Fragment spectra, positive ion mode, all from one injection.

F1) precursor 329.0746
180.042 [34] | 181.074 [23] | 192.066 [71] [C10H10NO3+] | 193.073 [75] | 196.037 [88] | 209.068 [112] [C13H9N2O+] | 221.068 [68] | 224.032 [81] | 237.063 [98] [C14H9N2O2+ (C2H4O4 lost)] | 249.063 [399] [C15H9N2O2+ (CH4O4 lost)] | 250.066 [63] | 265.058 [432] | 266.061 [65] | 267.073 [108] | 283.068 [168] [C15H11N2O4+ (CH2O2 lost)] | 284.071 [25] | 293.053 [1000] [C16H9N2O4+ (2 H2O lost)] | 294.055 [170] | 311.063 [445] [C16H11N2O5+ (H2O lost)] | 312.066 [69]
Assignment: Ion C16H13N2O6+, likely [M+H]+ of C16H12N2O6; structure open. Retention 2.7 min.
Candidates for C16H12N2O6 [M+H]+, with the chance of each: 11% Actinocin, Cc1c2oc3c(C)ccc(C(=O)O)c3nc-2c(C(=O)O)c(N)c1=O | 89% something else

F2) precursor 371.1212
179.068 [20] | 192.064 [22] | 209.070 [23] | 237.066 [39] | 265.058 [177] [C15H9N2O3+] | 266.064 [25] | 276.085 [24] | 279.037 [28] | 283.070 [62] [C15H11N2O4+ (C4H8O2 lost)] | 291.111 [188] [C18H15N2O2+ (CH4O4 lost)] | 292.112 [48] | 307.106 [118] [C18H15N2O3+ (CH2O2 + H2O lost)] | 308.106 [26] | 309.120 [91] | 325.117 [44] [C18H17N2O4+ (CH2O2 lost)] | 334.079 [47] | 335.100 [1000] [C19H15N2O4+ (2 H2O lost)] | 336.103 [163] | 337.104 [21] | 352.091 [25] | 353.110 [634] [C19H17N2O5+ (H2O lost)] | 354.113 [113]
Assignment: The ion is C19H19N2O6+. Retention 3.6 min.

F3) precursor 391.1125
108.044 [55] [C6H6NO+] | 136.038 [476] [C7H6NO2+] | 137.039 [35] | 152.071 [20] | 154.049 [39] | 178.049 [1000] [C9H8NO3+] | 179.054 [91] | 196.060 [791] [C9H10NO4+] | 197.062 [82]
Assignment: The ion is C18H19N2O8+. Retention 2.9 min.

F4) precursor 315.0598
167.060 [25] | 179.060 [134] [C12H7N2+] | 180.046 [24] | 180.062 [29] | 195.055 [235] [C12H7N2O+] | 196.055 [30] | 207.055 [123] [C13H7N2O+] | 223.050 [230] [C13H7N2O2+ (C2H4O4 lost)] | 224.037 [50] | 235.050 [520] | 236.054 [86] | 251.045 [338] | 252.047 [49] | 253.060 [149] [C14H9N2O3+ (CH2O3 lost)] | 269.056 [122] [C14H9N2O4+ (CH2O2 lost)] | 279.040 [1000] | 280.044 [160] | 281.047 [27] | 297.051 [490] [C15H9N2O5+ (H2O lost)] | 298.053 [79]
Assignment: Ion C15H11N2O6+, likely [M+H]+ of C15H10N2O6; structure open. Retention 2.9 min.

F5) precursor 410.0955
178.048 [178] [C9H8NO3+] | 239.042 [57] | 240.051 [67] | 248.081 [38] | 290.085 [57] | 292.066 [74] | 301.058 [62] | 302.091 [45] [C18H12N3O2+] | 318.083 [171] | 320.064 [197] [C17H10N3O4+ (C3H6O3 lost)] | 321.067 [41] | 329.054 [64] | 330.084 [163] [C19H12N3O3+ (CH4O4 lost)] | 331.067 [53] | 338.076 [81] [C17H12N3O5+ (C3H4O2 lost)] | 346.079 [195] [C19H12N3O4+ (CH2O2 + H2O lost)] | 364.090 [45] [C19H14N3O5+ (CH2O2 lost)] | 374.073 [1000] [C20H12N3O5+ (2 H2O lost)] | 375.076 [213] | 392.084 [511] [C20H14N3O6+ (H2O lost)] | 393.087 [157] | 410.096 [146] [C20H16N3O7+ (precursor)]
Assignment: Ion C20H16N3O7+, likely [M+H]+ of C20H15N3O7; structure open. Retention 3.7 min.

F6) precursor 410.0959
86.095 [69] | 110.069 [69] | 120.078 [118] | 154.049 [69] [C7H8NO3+] | 178.049 [155] [C9H8NO3+] | 239.041 [103] [C10H9NO6+•] | 240.051 [70] [C10H10NO6+] | 262.097 [84] [C16H12N3O+] | 273.060 [81] | 290.093 [71] | 301.055 [90] | 302.076 [68] [C14H12N3O5+] | 302.088 [78] | 320.063 [310] | 329.056 [69] | 330.085 [161] [C19H12N3O3+ (CH4O4 lost)] | 346.080 [180] [C19H12N3O4+ (CH2O2 + H2O lost)] | 374.073 [1000] [C20H12N3O5+ (2 H2O lost)] | 375.079 [191] | 392.082 [622] | 393.093 [181] [C20H15N3O6+•] | 410.096 [161] [C20H16N3O7+ (precursor)]
Assignment: Ion C20H16N3O7+, likely [M+H]+ of C20H15N3O7; structure open. Retention 3.6 min.

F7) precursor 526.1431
84.081 [129] [C5H10N+] | 86.098 [129] | 120.081 [443] | 130.066 [134] [C6H9FNO+] | 180.100 [110] | 183.111 [119] | 187.108 [181] [C8H15N2O3+] | 200.137 [134] | 213.124 [137] | 229.120 [100] | 257.103 [104] | 279.165 [141] | 280.153 [154] | 299.095 [111] | 301.105 [102] | 462.123 [166] | 490.123 [743] [C18H17FN9O7+ (2 H2O lost)] | 491.126 [219] | 508.133 [1000] [C18H19FN9O8+ (H2O lost)] | 509.135 [374] | 510.150 [116] | 526.147 [425] [C18H21FN9O9+ (precursor)]
Assignment: C18H21FN9O9+ fits the precursor and fragments; [M+H]+ of C18H20FN9O9. Structure not assigned. Retention 3.4 min.

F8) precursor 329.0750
140.049 [42] [C10H6N+] | 168.065 [47] | 192.066 [66] [C10H10NO3+] | 193.074 [79] [C13H9N2+] | 196.040 [105] | 209.069 [160] [C13H9N2O+] | 221.070 [86] [C14H9N2O+] | 224.034 [111] | 237.064 [125] [C14H9N2O2+ (C2H4O4 lost)] | 249.065 [420] [C15H9N2O2+ (CH4O4 lost)] | 250.067 [94] | 252.031 [26] | 265.060 [372] [C15H9N2O3+ (CH2O2 + H2O lost)] | 266.062 [39] | 267.073 [146] | 268.076 [34] | 283.069 [233] [C15H11N2O4+ (CH2O2 lost)] | 284.074 [37] | 293.054 [1000] [C16H9N2O4+ (2 H2O lost)] | 294.055 [90] | 311.064 [480] [C16H11N2O5+ (H2O lost)] | 312.067 [50]
Assignment: Ion C16H13N2O6+, likely [M+H]+ of C16H12N2O6; structure open. Retention 2.6 min.
Candidates for C16H12N2O6 [M+H]+, with the chance of each: 11% Actinocin, Cc1c2oc3c(C)ccc(C(=O)O)c3nc-2c(C(=O)O)c(N)c1=O | 89% something else

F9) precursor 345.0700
86.097 [57] | 110.071 [98] | 116.071 [78] | 130.091 [58] | 132.043 [75] [C8H6NO+] | 179.055 [53] | 182.138 [52] | 191.067 [58] | 207.054 [228] [C13H7N2O+] | 225.064 [73] [C13H9N2O2+] | 235.050 [270] | 247.044 [130] | 252.057 [67] | 263.042 [1000] [C12H9NO6+•] | 264.045 [143] | 291.041 [585] | 292.038 [118] | 307.070 [55] | 308.075 [59] | 309.049 [773] [C16H9N2O5+ (2 H2O lost)] | 310.051 [109] | 327.060 [300] [C16H11N2O6+ (H2O lost)]
Assignment: Ion C16H13N2O7+, likely [M+H]+ of C16H12N2O7; structure open. Retention 2.6 min.

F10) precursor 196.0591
80.050 [418] [C5H6N+] | 81.035 [22] | 81.054 [63] | 92.049 [29] | 95.038 [21] | 108.044 [1000] [C6H6NO+ (C3H4O3 lost)] | 109.029 [28] | 109.049 [65] | 110.060 [39] | 136.037 [264] | 137.024 [33] | 178.049 [37]
Assignment: The ion is C9H10NO4+. Retention 2.6 min.

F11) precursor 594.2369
97.031 [80] | 101.061 [79] | 127.040 [100] [C6H7O3+] | 136.036 [77] | 143.070 [484] [C7H11O3+] | 154.050 [432] [C7H8NO3+] | 161.077 [104] | 166.050 [293] [C8H8NO3+] | 178.049 [343] [C9H8NO3+] | 185.081 [169] [C9H13O4+] | 196.061 [759] [C9H10NO4+] | 202.048 [83] [C11H8NO3+] | 208.058 [127] [C10H10NO4+] | 220.060 [206] [C11H10NO4+] | 232.058 [89] [C12H10NO4+] | 244.058 [112] [C13H10NO4+] | 262.072 [218] [C13H12NO5+] | 280.081 [410] [C13H14NO6+] | 298.093 [1000] [C13H16NO7+] | 299.098 [204] | 316.102 [385] [C13H18NO8+] | 317.110 [71]
Assignment: The ion is C25H40NO15+. Retention 3.0 min.

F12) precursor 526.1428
86.096 [65] [C5H12N+] | 116.070 [96] [C5H10NO2+] | 120.078 [193] | 128.069 [74] [C6H10NO2+] | 129.101 [73] [C6H13N2O+] | 136.073 [98] | 151.040 [75] | 166.057 [62] | 215.135 [103] | 279.160 [62] | 284.126 [64] | 298.180 [65] | 299.088 [58] | 317.107 [98] | 444.206 [67] | 472.120 [147] [C22H17F3N5O4+ (C2H2N2 lost)] | 490.122 [796] [C24H15F3N7O2+ (2 H2O lost)] | 491.117 [238] | 492.129 [69] | 508.132 [1000] [C24H17F3N7O3+ (H2O lost)] | 509.136 [199] | 526.140 [344] [C24H19F3N7O4+ (precursor)]
Assignment: Level 4: C24H19F3N7O4+. Retention 3.4 min.

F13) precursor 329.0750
180.046 [50] | 192.065 [96] [C10H10NO3+] | 193.076 [74] [C13H9N2+] | 195.052 [37] | 196.038 [130] | 205.078 [34] | 208.073 [44] | 209.071 [155] [C13H9N2O+] | 221.072 [37] | 237.061 [137] | 249.065 [352] [C15H9N2O2+ (CH4O4 lost)] | 252.027 [40] | 265.057 [346] [C12H11NO6+•] | 266.062 [73] | 267.072 [107] | 268.084 [46] | 283.071 [145] [C15H11N2O4+ (CH2O2 lost)] | 284.070 [67] | 293.055 [1000] [C16H9N2O4+ (2 H2O lost)] | 294.060 [213] | 311.065 [463] [C16H11N2O5+ (H2O lost)] | 312.064 [61]
Assignment: Ion C16H13N2O6+, likely [M+H]+ of C16H12N2O6; structure open. Retention 2.5 min.
Candidates for C16H12N2O6 [M+H]+, with the chance of each: 11% Actinocin, Cc1c2oc3c(C)ccc(C(=O)O)c3nc-2c(C(=O)O)c(N)c1=O | 89% something else

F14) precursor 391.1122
108.044 [54] [C6H6NO+] | 136.039 [511] [C7H6NO2+] | 137.042 [22] | 152.070 [48] [C8H10NO2+] | 154.048 [26] | 178.049 [1000] [C9H8NO3+] | 179.052 [110] | 196.059 [732] [C9H10NO4+] | 197.062 [72]
Assignment: The ion is C18H19N2O8+. Retention 2.9 min.

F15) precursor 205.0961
89.037 [43] [C7H5+] | 91.054 [417] [C7H7+] | 102.048 [45] | 103.055 [101] [C8H7+] | 105.068 [47] | 115.053 [945] [C9H7+ (C2H6N2O2 lost)] | 116.059 [183] | 117.057 [259] | 118.064 [1000] [C8H8N+ (C3H5NO2 lost)] | 130.064 [392] [C9H8N+ indolylmethyl (quinolinium)] | 132.079 [146] [C9H10N+ (C2H3NO2 lost)] | 133.069 [46] | 141.054 [83] | 142.065 [323] [C10H8N+ (CH5NO2 lost)] | 143.072 [706] [C10H9N+•] | 144.075 [214] | 146.058 [346] | 158.085 [43] | 159.073 [53] | 168.018 [49] | 170.059 [57] [C11H8NO+ (H2O + NH3 lost)] | 172.063 [46]
Assignment: [M+H]+, C11H12N2O2, NC(Cc1c[nH]c2ccccc12)C(=O)O, Tryptophan [level 2]. Retention 2.5 min.

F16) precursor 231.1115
115.054 [76] [C9H7+] | 117.059 [47] | 118.065 [55] [C8H8N+] | 128.062 [30] | 130.065 [300] [C9H8N+ indolylmethyl (quinolinium)] | 131.070 [53] | 142.067 [79] | 143.072 [1000] [C10H9N+•] | 144.076 [137] | 146.059 [110] [C9H8NO+ (C4H7NO lost)] | 154.065 [170] [C11H8N+ (C2H7NO2 lost)] | 155.075 [33] | 156.080 [260] [C11H10N+ (C2H5NO2 lost)] | 157.088 [65] | 158.095 [376] [C11H12N+ (C2H3NO2 lost)] | 159.097 [48] | 167.073 [155] [C12H9N+•] | 168.079 [251] [C12H10N+ (CH5NO2 lost)] | 169.073 [73] | 170.060 [36] | 183.092 [104] | 185.112 [33]
Assignment: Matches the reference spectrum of Tetrahydroharman-3-carboxylic acid. Formula C13H14N2O2, ion [M+H]+, structure CC1NC(C(=O)O)Cc2c1[nH]c1ccccc21. Retention 3.0 min.

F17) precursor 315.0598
110.069 [109] | 134.058 [68] | 136.043 [63] | 148.040 [75] [C8H6NO2+] | 170.055 [100] | 179.061 [142] [C12H7N2+] | 180.059 [73] | 195.056 [463] [C12H7N2O+] | 196.039 [74] | 207.052 [151] | 223.053 [382] | 224.033 [135] | 235.048 [446] | 236.054 [97] | 251.044 [599] | 253.062 [107] | 269.055 [235] [C14H9N2O4+ (CH2O2 lost)] | 271.052 [66] | 279.039 [1000] | 280.040 [197] | 297.051 [528] [C15H9N2O5+ (H2O lost)] | 298.061 [63]
Assignment: Ion C15H11N2O6+, likely [M+H]+ of C15H10N2O6; structure open. Retention 2.5 min.

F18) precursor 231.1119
78.049 [77] | 86.097 [45] | 105.071 [54] | 115.053 [95] [C9H7+] | 117.055 [112] | 118.065 [220] [C8H8N+] | 128.064 [55] | 129.057 [49] | 130.064 [262] [C9H8N+] | 141.072 [66] | 142.065 [168] [C10H8N+ (C3H7NO2 lost)] | 143.073 [1000] [C10H9N+•] | 154.064 [286] [C11H8N+ (C2H7NO2 lost)] | 156.080 [152] [C11H10N+ (C2H5NO2 lost)] | 157.087 [76] | 158.096 [91] [C11H12N+ (C2H3NO2 lost)] | 159.097 [49] | 168.081 [214] [C12H10N+ (CH5NO2 lost)] | 184.046 [64] | 186.086 [45] | 215.076 [78] | 217.096 [47]
Assignment: Level 3: C13H14N2O2 | [M+H]+ | Tetrahydroharman-3-carboxylic acid or isomer | CC1NC(C(=O)O)Cc2c1[nH]c1ccccc21. Retention 2.9 min.

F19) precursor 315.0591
136.037 [74] | 140.047 [43] | 166.047 [49] | 167.062 [73] | 179.058 [182] [C12H7N2+] | 180.045 [62] | 195.054 [425] [C12H7N2O+] | 196.041 [70] | 207.054 [143] [C13H7N2O+] | 208.053 [44] | 223.049 [247] [C13H7N2O2+ (C2H4O4 lost)] | 224.033 [87] | 235.048 [678] | 236.053 [141] | 251.043 [288] | 252.034 [69] | 253.058 [188] [C14H9N2O3+ (CH2O3 lost)] | 269.055 [157] [C14H9N2O4+ (CH2O2 lost)] | 279.039 [1000] | 280.041 [123] | 297.049 [527] [C15H9N2O5+ (H2O lost)] | 298.049 [84]
Assignment: Ion C15H11N2O6+, likely [M+H]+ of C15H10N2O6; structure open. Retention 2.7 min.

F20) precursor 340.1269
115.056 [170] | 117.055 [81] | 118.065 [77] [C8H8N+] | 130.065 [510] [C9H8N+] | 131.070 [68] | 132.080 [1000] [C9H10N+] | 133.084 [107] | 134.025 [60] | 142.064 [259] [C10H8N+] | 143.072 [72] | 144.081 [206] [C10H10N+] | 152.035 [97] [C7H6NO3+] | 158.083 [49] | 159.091 [888] [C10H11N2+] | 160.041 [107] | 160.078 [77] | 160.094 [135] | 164.034 [51] [C8H6NO3+] | 170.058 [212] [C8H10O4+•] | 171.060 [48] | 178.056 [46] | 325.079 [50]
Assignment: Ion C18H18N3O4+, likely [M+H]+ of C18H17N3O4; structure open. Retention 3.7 min.
Candidates for C18H17N3O4 [M+H]+, with the chance of each: 22% NC(Cc1c[nH]c2ccccc12)C(=O)Nc1ccc(O)c(C(=O)O)c1 (in silico) | 78% something else

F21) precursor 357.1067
84.077 [36] | 95.061 [35] | 110.073 [41] | 167.092 [42] | 176.070 [47] [C10H10NO2+] | 186.090 [36] | 193.089 [46] | 194.070 [35] | 206.080 [54] [C11H12NO3+] | 262.074 [36] | 265.096 [94] [C16H13N2O2+ (C2H4O4 lost)] | 277.093 [143] [C14H15NO5+•] | 278.068 [56] | 279.044 [49] | 293.091 [166] [C17H13N2O3+ (CH2O2 + H2O lost)] | 311.100 [137] [C17H15N2O4+ (CH2O2 lost)] | 319.069 [70] | 321.086 [1000] [C18H13N2O4+ (2 H2O lost)] | 322.083 [102] | 337.085 [54] | 339.093 [836] | 340.093 [68]
Assignment: Ion C18H17N2O6+, likely [M+H]+ of C18H16N2O6; structure open. Retention 3.2 min.
Candidates for C18H16N2O6 [M+H]+, with the chance of each: 6% minocromil, CCCc1c2nc(C(=O)O)cc(NC)c2cc2c(=O)cc(C(=O)O)oc12 | 3% CC1(C)C=Cc2cc(-c3c(C(=O)O)c(N)[nH]c(=O)c3C(=O)O)ccc2O1 | 3% CCCCc1cc2c(=O)cc(C(=O)O)[nH]c2c2c(=O)cc(C(=O)O)[nH]c12 | 88% something else

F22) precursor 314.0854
86.098 [28] | 92.053 [80] | 107.049 [30] | 120.044 [398] [C7H6NO+] | 121.040 [42] | 135.031 [74] | 135.103 [35] | 136.037 [49] | 137.032 [29] | 143.085 [36] | 145.093 [44] | 148.039 [1000] [C8H6NO2+] | 149.044 [91] | 153.045 [94] | 163.040 [41] | 166.050 [753] [C8H8NO3+] | 167.052 [68] | 179.161 [28] | 236.135 [30] | 254.075 [62] | 267.075 [33] | 271.190 [37]
Assignment: Ion C13H16NO8+, likely [M+H]+ of C13H15NO8; structure open. Retention 3.3 min.

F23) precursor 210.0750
77.037 [60] [C6H5+] | 79.053 [55] [C6H7+] | 80.050 [283] [C5H6N+] | 92.049 [54] [C6H6N+] | 105.033 [69] [C7H5O+] | 108.044 [1000] [C6H6NO+] | 109.028 [174] [C6H5O2+] | 109.047 [97] | 110.064 [74] | 117.070 [55] [C9H9+ (CH3NO4 lost)] | 136.040 [425] [C7H6NO2+ (C3H6O2 lost)] | 137.071 [88] | 148.088 [89] | 182.092 [62] | 192.060 [96]
Assignment: The ion is C10H12NO4+. Retention 3.3 min.

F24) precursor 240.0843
77.038 [60] [C6H5+] | 79.041 [96] | 91.056 [62] | 95.084 [62] [C7H11+] | 105.067 [96] | 106.064 [835] [C7H8N+] | 107.037 [567] [C6H5NO+•] | 107.069 [118] | 107.088 [54] | 119.087 [67] | 123.085 [47] | 134.059 [1000] [C8H8NO+] | 135.030 [499] [C7H5NO2+•] | 135.063 [85] | 151.036 [54] | 153.040 [740] [C7H7NO3+•] | 154.041 [53] | 162.054 [713] [C9H8NO2+ (C2H6O3 lost)] | 163.057 [128] | 166.115 [52] | 180.062 [401] | 181.066 [65]
Assignment: Ion C11H14NO5+, likely [M+H]+ of C11H13NO5; structure open. Class: Carboxylic acids and derivatives. Retention 3.5 min.

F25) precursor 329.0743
168.042 [75] | 192.068 [90] | 193.076 [86] [C13H9N2+] | 196.051 [107] [C13H8O2+•] | 197.038 [41] | 209.072 [135] [C13H9N2O+] | 221.075 [110] | 224.036 [45] | 237.068 [129] | 238.065 [49] | 249.064 [420] [C15H9N2O2+ (CH4O4 lost)] | 250.075 [98] | 252.033 [45] | 265.060 [404] [C15H9N2O3+ (CH2O2 + H2O lost)] | 266.066 [90] | 267.072 [102] | 283.067 [287] | 284.067 [76] | 293.056 [1000] [C16H9N2O4+ (2 H2O lost)] | 294.060 [236] | 311.064 [416] [C16H11N2O5+ (H2O lost)] | 312.067 [108]
Assignment: Ion C16H13N2O6+, likely [M+H]+ of C16H12N2O6; structure open. Retention 2.5 min.
Candidates for C16H12N2O6 [M+H]+, with the chance of each: 11% Actinocin, Cc1c2oc3c(C)ccc(C(=O)O)c3nc-2c(C(=O)O)c(N)c1=O | 89% something else

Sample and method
Mass spectrometer: Orbitrap Fusion
Study design: Fecal samples from patients with ulcerative colitis of varying endoscopic severity were profiled by metabolomics and TMT metaproteomics. The design compares severity groups (UC 1 to 5) based on clinical endoscopic scores.
This injection: run type: blank
Data set: UC Severity Multiomics MSV000082094
